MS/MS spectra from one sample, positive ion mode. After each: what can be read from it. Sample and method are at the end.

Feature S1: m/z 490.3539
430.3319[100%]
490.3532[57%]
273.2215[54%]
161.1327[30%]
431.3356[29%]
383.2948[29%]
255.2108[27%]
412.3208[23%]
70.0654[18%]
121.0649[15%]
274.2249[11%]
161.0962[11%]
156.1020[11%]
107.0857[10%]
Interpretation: The ion is C29H48NO5+. Observed at 3.7 min.
Peaks: 70.0654 C4H8N+; 107.0857 C8H11+; 121.0649 C8H9O+; 156.1020 C8H14NO2+; 161.0962 C11H13O+; 161.1327 C12H17+; 255.2108 C19H27+; 273.2215 C19H29O+; 383.2948 C26H39O2+; 412.3208 C27H42NO2+; 430.3319 C27H44NO3+; 490.3532 C29H48NO5+ (precursor)

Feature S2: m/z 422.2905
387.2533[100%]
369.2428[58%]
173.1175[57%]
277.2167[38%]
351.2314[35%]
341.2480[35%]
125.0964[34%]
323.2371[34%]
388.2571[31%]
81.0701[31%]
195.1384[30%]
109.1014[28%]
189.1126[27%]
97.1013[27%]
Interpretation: Ion C24H40NO5+, likely [M+NH4]+ of C24H36O5; structure open. Likely class: Steroids and steroid derivatives. Observed at 3.8 min.
Peaks: 81.0701 C6H9+; 97.1013 C7H13+; 109.1014 C8H13+; 125.0964 C8H13O+; 173.1175 C9H17O3+; 189.1126 C9H17O4+; 195.1384 C12H19O2+; 277.2167 C18H29O2+; 323.2371 C23H31O+; 341.2480 C23H33O2+; 351.2314 C24H31O2+; 369.2428 C24H33O3+; 387.2533 C24H35O4+
Chance of each structure for C24H36O5 [M+NH4]+: 3alpha-Hydroxy-1,7-dioxo-5beta-cholan-24-oic Acid, CC(CCC(=O)O)C1CCC2C3C(=O)CC4CC(O)CC(=O)C4(C)C3CCC12C (0.06); 3alpha,11-Dihydroxy-12-oxo-5beta-chol-9(11)-en-24-oic Acid, CC(CCC(=O)O)C1CCC2C3CCC4CC(O)CCC4(C)C3=C(O)C(=O)C12C (0.04); CC(CC(=O)C(=O)O)C1CCC2C3CCC4CC(O)CCC4(C)C3C(=O)CC12C (0.04); 3a-7,12-diketo-cholanic-acid, CC(CCC(=O)O)C1CCC2C3C(=O)CC4CC(O)CCC4(C)C3CC(=O)C12C (0.04); something else (0.82)

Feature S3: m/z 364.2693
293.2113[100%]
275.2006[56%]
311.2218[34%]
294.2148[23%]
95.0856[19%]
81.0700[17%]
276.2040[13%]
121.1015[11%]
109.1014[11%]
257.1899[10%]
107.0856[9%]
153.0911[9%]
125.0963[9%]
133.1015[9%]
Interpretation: Ion C18H38NO6+, likely [M+NH4]+ of C18H34O6; structure open. Observed at 3.8 min.
Peaks: 81.0700 C6H9+; 95.0856 C7H11+; 107.0856 C8H11+; 109.1014 C8H13+; 121.1015 C9H13+; 125.0963 C8H13O+; 133.1015 C10H13+; 153.0911 C9H13O2+; 275.2006 C18H27O2+; 293.2113 C18H29O3+; 311.2218 C18H31O4+
Chance of each structure for C18H34O6 [M+NH4]+: Phloionic acid, O=C(O)CCCCCCCC(O)C(O)CCCCCCCC(=O)O (0.46); something else (0.54)

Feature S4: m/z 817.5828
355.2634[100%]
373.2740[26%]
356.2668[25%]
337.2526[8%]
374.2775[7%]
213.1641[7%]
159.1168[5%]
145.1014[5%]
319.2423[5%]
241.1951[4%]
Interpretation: The ion is C48H81O10+. Likely class: Steroids and steroid derivatives. Observed at 3.8 min.
Peaks: 145.1014 C11H13+; 159.1168 C12H15+; 213.1641 C16H21+; 241.1951 C18H25+; 319.2423 C24H31+; 337.2526 C24H33O+; 355.2634 C24H35O2+; 373.2740 C24H37O3+
Chance of each structure for C24H40O5 [2M+H]+: Muricholic acid, CC(CCC(=O)O)C1CCC2C3C(O)C(O)C4CC(O)CCC4(C)C3CCC12C (0.30); something else (0.70)

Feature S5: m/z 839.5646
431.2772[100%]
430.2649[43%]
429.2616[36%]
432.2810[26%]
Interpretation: The ion is C48H80NaO10+. Observed at 3.8 min.
Peaks: 429.2616 C24H38NaO5+; 431.2772 C24H40NaO5+

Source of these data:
Organism: Homo sapiens
MS platform: Q Exactive
Study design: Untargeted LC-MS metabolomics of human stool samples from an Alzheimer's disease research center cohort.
Material: stool
Data set: U19 Stanford ADRC Samples
Accession: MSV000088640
